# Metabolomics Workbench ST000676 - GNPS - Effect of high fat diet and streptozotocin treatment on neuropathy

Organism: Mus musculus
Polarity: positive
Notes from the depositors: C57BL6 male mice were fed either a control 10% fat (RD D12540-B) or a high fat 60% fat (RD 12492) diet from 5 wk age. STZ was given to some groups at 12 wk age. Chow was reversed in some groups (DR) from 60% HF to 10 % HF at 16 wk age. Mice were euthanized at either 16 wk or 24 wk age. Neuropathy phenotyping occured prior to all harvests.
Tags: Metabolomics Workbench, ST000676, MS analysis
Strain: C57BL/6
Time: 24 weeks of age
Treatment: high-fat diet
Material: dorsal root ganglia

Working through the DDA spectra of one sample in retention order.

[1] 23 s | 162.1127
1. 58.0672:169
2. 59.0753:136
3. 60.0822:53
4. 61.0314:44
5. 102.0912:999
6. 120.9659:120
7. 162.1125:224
Ion formula C7H16NO3+; adduct and structure open. Estimated probability 1.00.

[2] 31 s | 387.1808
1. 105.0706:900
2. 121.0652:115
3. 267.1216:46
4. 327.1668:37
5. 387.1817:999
Assigned ions: 121.0652 C8H9O+, 105.0706 C8H9+. Ion C22H27O6+, likely [M+H]+ of C22H26O6; structure open. Estimated probability 0.90.
Ranked candidates for C22H26O6 [M+H]+: 51% Cc1ccc(C2OC3COC(c4ccc(C)cc4)OC3C(C(O)CO)O2)cc1; 5% Cc1ccc(C2OCC(C3OC(c4ccc(C)cc4)OC3C(O)CO)O2)cc1; 4% Cc1ccc(C2OCC(C(O)C(O)C3COC(c4ccc(C)cc4)O3)O2)cc1; 40% none of these

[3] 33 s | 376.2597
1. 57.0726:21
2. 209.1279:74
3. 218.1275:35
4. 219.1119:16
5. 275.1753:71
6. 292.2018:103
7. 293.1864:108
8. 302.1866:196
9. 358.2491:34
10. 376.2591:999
Assigned ions: 302.1866 C17H24N3O2+, 293.1864 C16H25N2O3+, 292.2018 C16H26N3O2+, 275.1753 C16H23N2O2+, 218.1275 C12H16N3O+, 209.1279 C11H17N2O2+. Ion formula C21H34N3O3+; adduct and structure open. Estimated probability 0.94.

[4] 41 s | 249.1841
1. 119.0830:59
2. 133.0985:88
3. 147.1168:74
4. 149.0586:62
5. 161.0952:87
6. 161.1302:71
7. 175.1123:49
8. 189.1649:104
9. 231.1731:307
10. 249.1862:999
Main product ions: 231.1731 C16H23O+, 189.1649 C14H21+. Ion formula C16H25O2+; adduct and structure open. Estimated probability 0.93.

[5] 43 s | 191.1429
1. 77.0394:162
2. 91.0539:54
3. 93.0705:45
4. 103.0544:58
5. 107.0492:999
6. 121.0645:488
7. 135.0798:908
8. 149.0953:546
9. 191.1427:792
Fragment formulas: 149.0953 C10H13O+, 135.0798 C9H11O+, 121.0645 C8H9O+, 107.0492 C7H7O+, 103.0544 C8H7+, 77.0394 C6H5+. Ion formula C13H19O+; adduct and structure open. Estimated probability 1.00.

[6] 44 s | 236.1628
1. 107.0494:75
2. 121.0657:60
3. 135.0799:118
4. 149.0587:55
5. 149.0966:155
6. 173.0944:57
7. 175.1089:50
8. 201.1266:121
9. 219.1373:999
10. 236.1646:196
Fragment formulas: 219.1373 C14H19O2+, 201.1266 C14H17O+, 149.0966 C10H13O+, 135.0799 C9H11O+. Ion formula C14H22NO2+; adduct and structure open. Estimated probability 0.92.

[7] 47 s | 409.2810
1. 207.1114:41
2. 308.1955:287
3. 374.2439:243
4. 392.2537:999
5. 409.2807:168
Assigned ions: 392.2537 C21H34N3O4+, 374.2439 C21H32N3O3+, 308.1955 C16H26N3O3+, 207.1114 C11H15N2O2+. Ion formula probably C21H37N4O4+. Estimated probability 0.89.

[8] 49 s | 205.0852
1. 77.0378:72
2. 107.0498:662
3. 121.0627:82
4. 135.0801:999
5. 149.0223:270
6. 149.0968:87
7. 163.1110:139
Assigned ions: 149.0223 C8H5O3+, 135.0801 C9H11O+, 107.0498 C7H7O+. Ion formula C12H13O3+; adduct and structure open. Estimated probability 0.94.
Ranked candidates for C12H14O4 [M+H-H2O]+: 7% Monobutyl phthalate, CCCCOC(=O)c1ccccc1C(=O)O; 5% Diethyl phthalate, CCOC(=O)c1ccccc1C(=O)OCC; 88% none of these

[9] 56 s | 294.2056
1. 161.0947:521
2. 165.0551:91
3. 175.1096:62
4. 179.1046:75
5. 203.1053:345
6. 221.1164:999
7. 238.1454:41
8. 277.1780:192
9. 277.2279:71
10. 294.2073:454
Fragment formulas: 221.1164 C13H17O3+, 161.0947 C11H13O+. Ion formula C17H28NO3+; adduct and structure open. Estimated probability 1.00.

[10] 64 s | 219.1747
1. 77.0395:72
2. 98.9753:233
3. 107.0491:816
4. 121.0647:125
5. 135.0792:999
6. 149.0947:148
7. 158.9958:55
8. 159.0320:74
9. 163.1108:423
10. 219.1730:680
Peaks explained: 163.1108 C11H15O+, 149.0947 C10H13O+, 135.0792 C9H11O+, 107.0491 C7H7O+. Ion formula C15H23O+; adduct and structure open. Estimated probability 0.99.

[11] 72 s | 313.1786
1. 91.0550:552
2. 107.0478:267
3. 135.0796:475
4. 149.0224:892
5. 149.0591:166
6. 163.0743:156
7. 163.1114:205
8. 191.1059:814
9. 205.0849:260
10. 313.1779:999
Peaks explained: 205.0849 C12H13O3+, 191.1059 C12H15O2+, 149.0224 C8H5O3+, 135.0796 C9H11O+, 107.0478 C7H7O+, 91.0550 C7H7+. Ion formula C20H25O3+; adduct and structure open. Estimated probability 0.98.

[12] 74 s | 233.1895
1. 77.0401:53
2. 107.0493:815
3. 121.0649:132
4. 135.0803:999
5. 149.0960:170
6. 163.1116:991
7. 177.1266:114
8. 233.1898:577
Fragments: 163.1116 C11H15O+, 135.0803 C9H11O+, 107.0493 C7H7O+. Ion formula C16H25O+; adduct and structure open. Estimated probability 0.99.

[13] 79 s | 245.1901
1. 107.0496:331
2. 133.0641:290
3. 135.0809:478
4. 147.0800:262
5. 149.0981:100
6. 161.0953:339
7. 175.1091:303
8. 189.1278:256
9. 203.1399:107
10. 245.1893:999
Main product ions: 161.0953 C11H13O+, 135.0809 C9H11O+, 133.0641 C9H9O+, 107.0496 C7H7O+. Ion formula C17H25O+; adduct and structure open. Estimated probability 0.98.

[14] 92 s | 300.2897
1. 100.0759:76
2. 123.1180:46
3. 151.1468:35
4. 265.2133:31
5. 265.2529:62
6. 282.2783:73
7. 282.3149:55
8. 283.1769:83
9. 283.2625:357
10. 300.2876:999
Peaks explained: 283.2625 C18H35O2+, 282.2783 C18H36NO+, 265.2529 C18H33O+, 100.0759 C5H10NO+. Ion formula C18H38NO2+; adduct and structure open. Estimated probability 1.00.
Ranked candidates for C18H37NO2 [M+H]+: 7% N-(3-hydroxypropyl)pentadecanamide, CCCCCCCCCCCCCCC(=O)NCCCO; 6% Palmitoylethanolamide, CCCCCCCCCCCCCCCC(=O)NCCO; 87% none of these

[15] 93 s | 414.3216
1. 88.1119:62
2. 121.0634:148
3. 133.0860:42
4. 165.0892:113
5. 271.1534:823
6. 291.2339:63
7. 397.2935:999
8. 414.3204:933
Ion formula C23H44NO5+; adduct and structure open. Estimated probability 1.00.

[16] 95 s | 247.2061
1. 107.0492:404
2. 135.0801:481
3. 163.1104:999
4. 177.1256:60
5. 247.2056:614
Peaks explained: 163.1104 C11H15O+, 135.0801 C9H11O+, 107.0492 C7H7O+. Ion formula probably C17H27O+. Estimated probability 0.64.

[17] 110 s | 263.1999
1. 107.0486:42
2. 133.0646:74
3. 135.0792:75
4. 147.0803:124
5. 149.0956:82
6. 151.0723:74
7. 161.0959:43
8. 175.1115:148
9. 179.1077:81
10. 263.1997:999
Peaks explained: 179.1077 C11H15O2+, 175.1115 C12H15O+, 149.0956 C10H13O+, 147.0803 C10H11O+. Ion C17H27O2+, likely [M+H]+ of C17H26O2; structure open. Estimated probability 0.96.

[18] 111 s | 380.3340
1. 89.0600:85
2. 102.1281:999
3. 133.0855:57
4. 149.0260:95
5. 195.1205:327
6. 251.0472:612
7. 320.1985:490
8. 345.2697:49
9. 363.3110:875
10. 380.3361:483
Ion formula C20H46NO5+; adduct and structure open. Estimated probability 0.99.

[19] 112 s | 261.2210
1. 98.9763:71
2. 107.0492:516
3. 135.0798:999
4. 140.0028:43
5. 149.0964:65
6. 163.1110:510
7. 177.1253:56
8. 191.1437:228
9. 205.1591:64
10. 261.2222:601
Fragments: 205.1591 C14H21O+, 191.1437 C13H19O+, 163.1110 C11H15O+, 149.0964 C10H13O+, 135.0798 C9H11O+, 107.0492 C7H7O+. Ion formula C18H29O+; adduct and structure open. Estimated probability 0.96.

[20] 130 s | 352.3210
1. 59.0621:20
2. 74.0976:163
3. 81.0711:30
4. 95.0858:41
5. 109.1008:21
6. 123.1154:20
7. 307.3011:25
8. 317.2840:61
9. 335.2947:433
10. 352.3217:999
Fragments: 335.2947 C22H39O2+, 317.2840 C22H37O+. Ion formula C22H42NO2+; adduct and structure open. Estimated probability 1.00.

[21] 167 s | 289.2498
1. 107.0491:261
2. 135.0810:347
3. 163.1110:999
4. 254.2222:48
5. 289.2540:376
Main product ions: 163.1110 C11H15O+, 135.0810 C9H11O+, 107.0491 C7H7O+. Ion formula C20H33O+; adduct and structure open. Estimated probability 0.99.

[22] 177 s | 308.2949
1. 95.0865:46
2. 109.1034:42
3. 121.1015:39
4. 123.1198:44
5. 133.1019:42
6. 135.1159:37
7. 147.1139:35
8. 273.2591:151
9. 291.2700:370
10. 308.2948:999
Fragments: 291.2700 C20H35O+, 273.2591 C20H33+. Ion formula C20H38NO+; adduct and structure open. Estimated probability 0.99.

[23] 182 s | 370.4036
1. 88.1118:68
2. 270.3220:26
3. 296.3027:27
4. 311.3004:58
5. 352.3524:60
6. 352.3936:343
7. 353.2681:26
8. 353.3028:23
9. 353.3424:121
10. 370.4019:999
Main product ions: 352.3936 C24H50N+, 88.1118 C5H14N+. Ion C24H52NO+, likely [M+H]+ of C24H51NO; structure open. Estimated probability 0.95.

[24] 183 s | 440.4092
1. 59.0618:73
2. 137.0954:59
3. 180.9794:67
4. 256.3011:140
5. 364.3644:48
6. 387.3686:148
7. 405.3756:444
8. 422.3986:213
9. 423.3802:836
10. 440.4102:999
Fragment formulas: 423.3802 C27H51O3+, 422.3986 C27H52NO2+, 256.3011 C17H38N+. Ion formula C27H54NO3+; adduct and structure open. Estimated probability 0.98.

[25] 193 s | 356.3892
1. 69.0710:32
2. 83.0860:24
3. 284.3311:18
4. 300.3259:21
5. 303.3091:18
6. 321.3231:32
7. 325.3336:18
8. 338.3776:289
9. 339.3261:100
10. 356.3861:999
Fragments: 338.3776 C23H48N+, 69.0710 C5H9+. Ion C23H50NO+, likely [M+H]+ of C23H49NO; structure open. Estimated probability 0.93.
Ranked candidates for C23H49NO [M+H]+: 7% 23-aminotricosan-1-ol, NCCCCCCCCCCCCCCCCCCCCCCCO; 3% 1-aminotricosan-2-ol, CCCCCCCCCCCCCCCCCCCCCC(O)CN; 90% none of these

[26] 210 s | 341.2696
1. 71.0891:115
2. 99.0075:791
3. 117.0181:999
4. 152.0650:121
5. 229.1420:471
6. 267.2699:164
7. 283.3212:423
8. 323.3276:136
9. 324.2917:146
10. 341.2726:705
Main product ions: 267.2699 C18H35O+, 229.1420 C12H21O4+, 117.0181 C4H5O4+, 99.0075 C4H3O3+. Ion C20H37O4+, likely [M+H]+ of C20H36O4; structure open. Estimated probability 0.96.
Ranked candidates for C20H36O4 [M+H]+: 30% Bis(2-ethylhexyl), CCCCC(CC)COC(=O)C=CC(=O)OCC(CC)CCCC; 15% 2-Butenedioic acid (2Z)-, dioctyl ester, CCCCCCCCOC(=O)C=CC(=O)OCCCCCCCC; 6% bis(6-methylheptyl) (Z)-but-2-enedioate, CC(C)CCCCCOC(=O)C=CC(=O)OCCCCCC(C)C; 4% bis(2,4,4-trimethylpentyl) (E)-but-2-enedioate, CC(COC(=O)C=CC(=O)OCC(C)CC(C)(C)C)CC(C)(C)C; 3% 1-O-pentyl 4-O-undecyl (Z)-but-2-enedioate, CCCCCCCCCCCOC(=O)C=CC(=O)OCCCCC; 42% none of these

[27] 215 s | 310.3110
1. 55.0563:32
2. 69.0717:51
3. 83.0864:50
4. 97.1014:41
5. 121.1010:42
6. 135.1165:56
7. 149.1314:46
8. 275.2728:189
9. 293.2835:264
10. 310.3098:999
Fragment formulas: 293.2835 C20H37O+, 275.2728 C20H35+. Ion formula C20H40NO+; adduct and structure open. Estimated probability 0.99.

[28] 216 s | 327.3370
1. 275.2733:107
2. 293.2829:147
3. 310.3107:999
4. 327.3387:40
Ion C20H43N2O+, likely [M+H]+ of C20H42N2O; structure open. Estimated probability 0.87.

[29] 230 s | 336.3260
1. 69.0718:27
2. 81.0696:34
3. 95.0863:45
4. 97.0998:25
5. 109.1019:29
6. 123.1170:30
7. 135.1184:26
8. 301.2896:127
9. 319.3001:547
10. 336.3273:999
Fragment formulas: 319.3001 C22H39O+, 301.2896 C22H37+, 123.1170 C9H15+, 109.1019 C8H13+, 95.0863 C7H11+, 81.0696 C6H9+. Ion formula C22H42NO+; adduct and structure open. Estimated probability 0.99.

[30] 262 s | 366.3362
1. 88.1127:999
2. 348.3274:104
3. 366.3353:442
Ion formula C23H44NO2+; adduct and structure open. Estimated probability 0.99.
Ranked candidates for C23H43NO2 [M+H]+: 25% N-pentyl-11-[(2S,3R)-3-pentyloxiran-2-yl]undec-9-enamide, CCCCCNC(=O)CCCCCCCC=CCC1OC1CCCCC; 75% none of these

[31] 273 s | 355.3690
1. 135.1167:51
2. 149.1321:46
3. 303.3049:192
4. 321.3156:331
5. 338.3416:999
Main product ions: 338.3416 C22H44NO+, 149.1321 C11H17+, 135.1167 C10H15+. Ion formula probably C22H47N2O+. Estimated probability 0.81.

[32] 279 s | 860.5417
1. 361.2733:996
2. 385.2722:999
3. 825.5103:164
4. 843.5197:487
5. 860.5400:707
Assigned ions: 843.5197 C48H76O10P+, 361.2733 C23H37O3+. Ion formula probably C48H79NO10P+.

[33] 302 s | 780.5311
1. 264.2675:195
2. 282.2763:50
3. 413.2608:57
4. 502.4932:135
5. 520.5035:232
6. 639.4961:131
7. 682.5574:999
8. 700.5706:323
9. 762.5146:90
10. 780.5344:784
Fragments: 700.5706 C40H78NO8+, 682.5574 C40H76NO7+. Ion C40H78NO11S+, likely [M+H]+ of C40H77NO11S; structure open. Estimated probability 0.96.

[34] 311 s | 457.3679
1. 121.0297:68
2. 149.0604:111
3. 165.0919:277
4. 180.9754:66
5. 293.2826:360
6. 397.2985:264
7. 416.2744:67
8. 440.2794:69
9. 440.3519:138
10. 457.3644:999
Peaks explained: 293.2826 C20H37O+, 165.0919 C10H13O2+, 149.0604 C9H9O2+. Ion formula C30H49O3+; adduct and structure open. Estimated probability 0.93.

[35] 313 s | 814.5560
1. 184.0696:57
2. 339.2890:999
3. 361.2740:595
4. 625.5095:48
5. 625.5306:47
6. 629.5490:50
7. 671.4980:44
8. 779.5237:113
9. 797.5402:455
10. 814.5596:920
Fragment formulas: 779.5237 C44H76O9P+, 629.5490 C41H73O4+, 361.2740 C23H37O3+, 339.2890 C21H39O3+. Ion C44H81NO10P+, likely [M+NH4]+ of C44H77O10P; structure open. Estimated probability 0.98.

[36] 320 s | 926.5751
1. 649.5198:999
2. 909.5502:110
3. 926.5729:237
Fragments are those of a phosphatidylinositol. Mass fits PI 40:7, C49H81O13P, as [M+NH4]+.

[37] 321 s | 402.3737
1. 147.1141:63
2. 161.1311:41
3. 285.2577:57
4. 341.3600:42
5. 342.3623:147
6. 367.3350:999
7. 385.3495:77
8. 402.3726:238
Fragment formulas: 367.3350 C27H43+, 285.2577 C21H33+. Ion formula C27H48NO+; adduct and structure open. Likely class: Steroids and steroid derivatives. Estimated probability 0.98.

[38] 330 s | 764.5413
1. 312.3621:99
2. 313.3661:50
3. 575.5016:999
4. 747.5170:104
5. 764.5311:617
Assigned ions: 747.5170 C40H76O10P+, 575.5016 C37H67O4+, 312.3621 C21H46N+. [M+NH4]+ of PG 34:2, C40H75O10P (rule-based lipid annotation).
